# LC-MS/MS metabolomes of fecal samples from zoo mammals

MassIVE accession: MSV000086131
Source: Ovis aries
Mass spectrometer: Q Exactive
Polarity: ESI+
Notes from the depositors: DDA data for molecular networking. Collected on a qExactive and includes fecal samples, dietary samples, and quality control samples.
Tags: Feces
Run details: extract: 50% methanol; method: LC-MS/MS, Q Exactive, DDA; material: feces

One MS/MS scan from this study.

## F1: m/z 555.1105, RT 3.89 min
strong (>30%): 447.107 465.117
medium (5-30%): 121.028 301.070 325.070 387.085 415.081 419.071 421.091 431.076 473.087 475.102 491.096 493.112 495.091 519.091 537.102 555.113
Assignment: Best ion formula, uncertain: C27H23O13+. Estimated probability 0.51.
Assigned peaks: 121.028: C7H5O2+; 301.070: C16H13O6+; 325.070: C18H13O6+; 387.085: C23H15O6+; 415.081: C24H15O7+; 421.091: C23H17O8+; 431.076: C24H15O8+; 447.107: C25H19O8+; 465.117: C25H21O9+ (loss of C2H2O4); 473.087: C26H17O9+ (loss of CH6O4); 475.102: C26H19O9+ (loss of CH4O4); 491.096: C26H19O10+ (loss of CH2O2 + H2O); 493.112: C26H21O10+ (loss of CH2O3); 495.091: C25H19O11+ (loss of C2H4O2); 519.091: C27H19O11+ (loss of 2 H2O); 537.102: C27H21O12+ (loss of H2O); 555.113: precursor
